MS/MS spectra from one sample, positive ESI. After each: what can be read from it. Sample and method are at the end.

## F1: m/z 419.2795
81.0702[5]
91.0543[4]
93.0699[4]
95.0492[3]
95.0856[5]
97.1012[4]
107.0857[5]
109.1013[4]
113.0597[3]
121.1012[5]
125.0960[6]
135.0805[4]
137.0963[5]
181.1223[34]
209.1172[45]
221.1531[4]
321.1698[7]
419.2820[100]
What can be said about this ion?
No confident match or formula. RT 10.1 min.

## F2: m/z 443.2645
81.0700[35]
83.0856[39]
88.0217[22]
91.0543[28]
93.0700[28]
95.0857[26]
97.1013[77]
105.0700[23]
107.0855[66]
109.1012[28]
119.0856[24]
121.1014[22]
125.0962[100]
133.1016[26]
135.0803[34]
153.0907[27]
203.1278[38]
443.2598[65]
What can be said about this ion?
Unassigned. RT 10.1 min.

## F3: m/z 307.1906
91.0543[13] <C7H7+>
95.0856[13] <C7H11+>
105.0701[15] <C8H9+>
107.0857[14] <C8H11+>
109.1013[13] <C8H13+>
119.0856[15] <C9H11+>
145.1012[18] <C11H13+>
147.0804[12] <C10H11O+>
159.1171[14] <C12H15+>
161.1326[13] <C12H17+>
165.1218[18]
201.1638[14] <C15H21+>
211.1483[15] <C16H19+ (C2H8O4 lost)>
229.1591[26] <C16H21O+ (C2H6O3 lost)>
257.1537[20] <C17H21O2+ (CH6O2 lost)>
275.1644[100] <C17H23O3+ (CH4O lost)>
289.2157[14]
307.1883[19] <precursor>
Identity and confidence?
Composition C18H27O4+; not identified further. RT 10.2 min.

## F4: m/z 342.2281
79.0545[15] <C6H7+>
107.0492[13] <C7H7O+>
135.0441[15] <C8H7O2+>
137.0599[9] <C8H9O2+>
139.0754[9] <C8H11O2+>
153.0547[37] <C8H9O3+>
165.0910[9] <C10H13O2+>
167.0703[62] <C9H11O3+>
183.0654[11] <C9H11O4+>
191.1068[12]
193.0861[12]
223.1330[31] <C13H19O3+>
237.1124[15]
239.1277[12] <C13H19O4+>
269.1385[84] <C14H21O5+ (C4H11N lost)>
279.1957[36] <C17H27O3+ (CH5NO2 lost)>
293.1751[18] <C17H25O4+ (CH7NO lost)>
325.2012[100] <C18H29O5+ (NH3 lost)>
Identity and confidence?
C18H32NO5+; most likely C18H28O5 as [M+NH4]+. No structure assigned. RT 9.9 min.

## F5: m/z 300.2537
81.0701[12] <C6H9+>
93.0699[6] <C7H9+>
95.0856[8] <C7H11+>
97.1012[11] <C7H13+>
103.0754[7] <C5H11O2+>
109.1013[53] <C8H13+>
111.1169[11] <C8H15+>
121.1012[17] <C9H13+>
127.1117[83] <C8H15O+>
139.1117[46] <C9H15O+>
155.1067[21] <C9H15O2+>
156.1384[100] <C9H18NO+>
172.1332[45] <C9H18NO2+>
173.1173[52] <C9H17O3+>
174.1489[10] <C9H20NO2+>
181.1223[6]
283.2266[21] <C17H31O3+ (NH3 lost)>
300.2540[15] <precursor>
Annotation?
Composition C17H34NO3+; not identified further. RT 10.1 min.

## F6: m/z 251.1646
139.0390[15] <C7H7O3+>
173.1323[2]
177.0909[3]
191.1431[2]
195.1013[84] <C11H15O3+ (C4H8 lost)>
219.1381[4] <C14H19O2+ (CH4O lost)>
233.1540[3]
251.1643[100] <precursor>
What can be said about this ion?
Composition C15H23O3+; not identified further. RT 9.8 min.

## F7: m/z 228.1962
81.0701[43] <C6H9+>
83.0857[37] <C6H11+>
93.0699[12] <C7H9+>
95.0855[100] <C7H11+>
97.0648[9] <C6H9O+>
97.1012[26] <C7H13+>
107.0856[8] <C8H11+>
109.1012[65] <C8H13+>
111.0805[10] <C7H11O+>
119.0856[18] <C9H11+>
123.1168[8] <C9H15+>
133.1012[22] <C10H13+ (C3H13NO2 lost)>
137.0961[9]
147.1168[12] <C11H15+ (C2H11NO2 lost)>
151.1481[12] <C11H19+ (C2H7NO2 lost)>
175.1482[68] <C13H19+ (2 H2O + NH3 lost)>
193.1587[27] <C13H21O+ (H2O + NH3 lost)>
228.1959[12] <precursor>
What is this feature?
Composition C13H26NO2+; not identified further. RT 10.3 min.

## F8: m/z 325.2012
111.0441[5] <C6H7O2+>
115.0390[3]
153.0547[8] <C8H9O3+>
181.0495[5] <C9H9O4+>
181.1223[3]
191.1066[6] <C12H15O2+>
209.1173[100] <C12H17O3+>
219.1017[3]
237.1122[92] <C13H17O4+ (C5H12O lost)>
251.1270[3]
269.1384[20] <C14H21O5+ (C4H8 lost)>
293.1750[7] <C17H25O4+ (CH4O lost)>
325.2019[5] <precursor>
What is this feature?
Tentative composition C18H29O5+. RT 10.1 min.

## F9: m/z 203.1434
83.0493[6] <C5H7O+>
119.0856[3]
133.1013[3]
143.0855[3]
145.1011[2]
147.0805[3]
155.0856[3]
157.1013[8] <C12H13+ (C2H6O lost)>
159.1169[6] <C12H15+ (C2H4O lost)>
161.0963[3]
161.1326[4] <C12H17+ (C2H2O lost)>
170.1091[53] <C13H14+•>
173.1326[4] <C13H17+ (CH2O lost)>
185.1325[100] <C14H17+ (H2O lost)>
188.1197[2]
203.1432[83] <precursor>
Best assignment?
Composition C14H19O+; not identified further. RT 10.1 min.

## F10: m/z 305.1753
95.0855[44] <C7H11+>
107.0856[49] <C8H11+>
109.1011[33] <C8H13+>
119.0856[41] <C9H11+>
121.1012[34] <C9H13+>
133.1010[33] <C10H13+>
145.1013[38] <C11H13+>
157.1014[35] <C12H13+>
171.1381[69] <C10H19O2+>
185.1325[47] <C14H17+>
189.0911[38] <C12H13O2+>
227.1433[42] <C16H19O+ (C2H6O3 lost)>
231.1377[34] <C15H19O2+ (C3H6O2 lost)>
245.1538[35] <C16H21O2+ (C2H4O2 lost)>
255.1381[40] <C17H19O2+ (CH6O2 lost)>
273.1488[42] <C17H21O3+ (CH4O lost)>
287.2006[56]
305.1734[100] <precursor>
Which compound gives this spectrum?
Composition C18H25O4+; not identified further. RT 9.9 min.

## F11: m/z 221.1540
81.0701[9] <C6H9+>
91.0543[7] <C7H7+>
93.0700[8] <C7H9+>
95.0856[10] <C7H11+>
105.0700[9] <C8H9+>
111.0805[25] <C7H11O+>
119.0856[42] <C9H11+>
121.1013[8] <C9H13+>
123.0805[9] <C8H11O+ (C6H10O lost)>
133.1012[8] <C10H13+ (C4H8O2 lost)>
147.1168[8] <C11H15+ (C3H6O2 lost)>
161.1328[11] <C12H17+ (C2H4O2 lost)>
165.0913[10] <C10H13O2+ (C4H8 lost)>
175.1483[27] <C13H19+ (CH2O2 lost)>
185.1326[20] <C14H17+ (2 H2O lost)>
191.1431[67] <C13H19O+ (CH2O lost)>
203.1432[47] <C14H19O+ (H2O lost)>
221.1538[100] <precursor>
Best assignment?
Composition C14H21O2+; not identified further. RT 9.9 min.

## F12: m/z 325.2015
79.0545[40] <C6H7+>
107.0492[40] <C7H7O+>
135.0441[35] <C8H7O2+>
153.0547[89] <C8H9O3+>
163.1118[19] <C11H15O+>
165.0911[29] <C10H13O2+>
167.0704[100] <C9H11O3+>
183.0652[28] <C9H11O4+>
193.0860[26] <C11H13O3+>
209.1169[27] <C12H17O3+>
223.1331[44] <C13H19O3+>
230.1623[20]
237.1122[45] <C13H17O4+ (C5H12O lost)>
239.1275[21] <C13H19O4+ (C5H10O lost)>
269.1385[82] <C14H21O5+ (C4H8 lost)>
275.2004[42]
279.1959[29] <C17H27O3+ (CH2O2 lost)>
308.1940[30]
What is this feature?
Composition C18H29O5+; not identified further. RT 9.9 min.

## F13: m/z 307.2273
81.0701[35] <C6H9+>
95.0855[49] <C7H11+>
105.0699[39] <C8H9+>
107.0855[37] <C8H11+>
119.0856[37] <C9H11+>
123.0804[29] <C8H11O+>
133.1012[31] <C10H13+>
145.1012[36] <C11H13+>
151.1118[29] <C10H15O+>
159.1169[30] <C12H15+>
163.1117[28] <C11H15O+>
201.1637[38] <C15H21+>
211.1481[39] <C16H19+ (C3H12O3 lost)>
221.1535[50] <C14H21O2+ (C5H10O lost)>
229.1588[60] <C16H21O+ (C3H10O2 lost)>
257.1539[34]
275.1649[32]
275.2007[100] <C18H27O2+ (CH4O lost)>
What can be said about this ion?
Composition C19H31O3+; not identified further. RT 9.9 min.

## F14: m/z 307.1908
81.0701[44] <C6H9+>
93.0700[44] <C7H9+>
95.0856[48] <C7H11+>
105.0700[41] <C8H9+>
107.0856[43] <C8H11+>
109.1013[39] <C8H13+>
119.0857[80] <C9H11+>
133.1014[41] <C10H13+>
145.1013[60] <C11H13+>
147.0806[58] <C10H11O+>
159.1171[47] <C12H15+>
165.0912[55] <C10H13O2+>
201.1639[100] <C15H21+>
211.1483[62] <C16H19+ (C2H8O4 lost)>
216.9822[37]
229.1591[90] <C16H21O+ (C2H6O3 lost)>
257.1540[50] <C17H21O2+ (CH6O2 lost)>
307.1896[50] <precursor>
Identity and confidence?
Composition C18H27O4+; not identified further. RT 10.0 min.

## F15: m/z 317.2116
81.0701[14] <C6H9+>
95.0856[30] <C7H11+>
105.0699[17] <C8H9+>
107.0856[20] <C8H11+>
109.0284[12]
109.1013[15] <C8H13+>
119.0857[15] <C9H11+>
121.1012[13] <C9H13+>
131.0855[13] <C10H11+>
133.1013[16] <C10H13+>
145.1012[37] <C11H13+>
147.1168[14] <C11H15+>
159.1168[18] <C12H15+>
201.1639[32] <C15H21+>
229.1589[100] <C16H21O+ (C4H8O2 lost)>
271.2058[15] <C19H27O+ (CH2O2 lost)>
299.2010[39] <C20H27O2+ (H2O lost)>
317.2115[32] <precursor>
Annotation?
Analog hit: parthenolide | C=C1C(=O)OC2C1CCC(C)=CCCC1(C)OC21 | [M+H]+ | delta +68.0626 | +C5H8. So [M+H]+ of C20H28O3. The scaffold is a hypothesis. RT 9.8 min.

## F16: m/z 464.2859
81.0702[72] <C6H9+>
91.0542[84] <C7H7+>
95.0490[57] <C6H7O+>
95.0857[85] <C7H11+>
97.0650[64] <C6H9O+>
107.0859[100] <C8H11+>
109.1012[83] <C8H13+>
111.0442[61] <C6H7O2+>
111.0806[73] <C7H11O+>
119.0857[73] <C9H11+>
121.1010[74] <C9H13+>
133.1015[84] <C10H13+>
135.0809[69] <C9H11O+>
135.1169[82] <C10H15+>
143.0705[58] <C7H11O3+>
191.1068[56] <C12H15O2+>
287.1857[69] <C15H27O5+>
429.2606[78]
Best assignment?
C22H42NO9+; most likely C22H38O9 as [M+NH4]+. No structure assigned. RT 9.9 min.

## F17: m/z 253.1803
81.0701[8] <C6H9+>
87.0442[15] <C4H7O2+>
91.0543[100] <C7H7+>
95.0856[9] <C7H11+>
107.0857[8] <C8H11+>
109.1013[11] <C8H13+>
119.0857[7] <C9H11+>
133.1014[8] <C10H13+>
137.0961[11] <C9H13O+>
141.0546[22] <C7H9O3+>
161.1326[7] <C12H17+ (C3H8O3 lost)>
165.0912[7] <C10H13O2+ (C5H12O lost)>
175.1483[10] <C13H19+ (C2H6O3 lost)>
179.1070[13] <C11H15O2+ (C4H10O lost)>
197.1172[52] <C11H17O3+ (C4H8 lost)>
221.1539[11] <C14H21O2+ (CH4O lost)>
235.1696[8] <C15H23O2+ (H2O lost)>
253.1791[17] <precursor>
Which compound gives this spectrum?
C15H25O3+; most likely C15H24O3 as [M+H]+. No structure assigned. RT 10.0 min.

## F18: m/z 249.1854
91.0543[12] <C7H7+>
95.0856[17] <C7H11+>
107.0856[14] <C8H11+>
109.1014[14] <C8H13+>
119.0856[15] <C9H11+>
121.1012[14] <C9H13+>
133.1012[21] <C10H13+>
147.1168[22] <C11H15+>
161.1325[15] <C12H17+ (C4H8O2 lost)>
163.1484[16] <C12H19+ (C4H6O2 lost)>
173.1329[16] <C13H17+ (C3H8O2 lost)>
189.1275[19] <C13H17O+ (C3H8O lost)>
189.1640[21] <C14H21+ (C2H4O2 lost)>
203.1796[17] <C15H23+ (CH2O2 lost)>
213.1641[23] <C16H21+ (2 H2O lost)>
217.1226[14]
231.1748[22] <C16H23O+ (H2O lost)>
249.1853[100] <precursor>
Which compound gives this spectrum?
Composition C16H25O2+; not identified further. RT 10.0 min.

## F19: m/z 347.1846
93.0699[15] <C7H9+>
107.0856[8] <C8H11+>
109.1013[5] <C8H13+>
121.1012[12] <C9H13+>
133.1012[22] <C10H13+>
151.1118[12] <C10H15O+>
167.0704[15] <C9H11O3+>
191.0704[8] <C11H11O3+>
209.0809[96] <C11H13O4+>
223.0966[19] <C12H15O4+>
233.0810[9] <C13H13O4+>
235.0965[15] <C13H15O4+>
249.1124[7] <C14H17O4+ (C6H10O lost)>
261.1122[11] <C15H17O4+ (C5H10O lost)>
287.1645[5] <C18H23O3+ (C2H4O2 lost)>
305.1747[6] <C18H25O4+ (C2H2O lost)>
329.1749[93] <C20H25O4+ (H2O lost)>
347.1835[100] <precursor>
What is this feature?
Tentative composition C20H27O5+. RT 10.1 min.

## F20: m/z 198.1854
81.0700[27] <C6H9+>
83.0858[48] <C6H11+>
91.0543[53] <C7H7+>
93.0700[14] <C7H9+>
95.0857[19] <C7H11+>
97.0649[16] <C6H9O+>
97.1012[34] <C7H13+>
100.0756[11] <C5H10NO+ (C7H14 lost)>
107.0856[17] <C8H11+ (C4H13NO lost)>
109.1013[17] <C8H13+ (C4H11NO lost)>
111.0804[16] <C7H11O+ (C5H13N lost)>
114.0914[13] <C6H12NO+ (C6H12 lost)>
115.9641[19]
121.1012[16] <C9H13+ (C3H11NO lost)>
125.0962[11] <C8H13O+ (C4H11N lost)>
163.1483[53] <C12H19+ (H2O + NH3 lost)>
181.1587[24] <C12H21O+ (NH3 lost)>
198.1852[100] <precursor>
Identity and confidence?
Composition C12H24NO+; not identified further. May be an in-source fragment. RT 9.8 min.

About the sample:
Source given for the study: environmental samples
MS platform: Q Exactive
Study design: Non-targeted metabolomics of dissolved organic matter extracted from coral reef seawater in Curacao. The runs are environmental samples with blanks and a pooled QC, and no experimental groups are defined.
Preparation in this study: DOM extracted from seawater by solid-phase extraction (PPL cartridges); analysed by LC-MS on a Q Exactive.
Method: Q Exactive LC-MS
Material: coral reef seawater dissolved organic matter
Extract: solid-phase extraction (PPL)
Setting: coral reef
Title: DOM - Curacao Coral Reef
Repository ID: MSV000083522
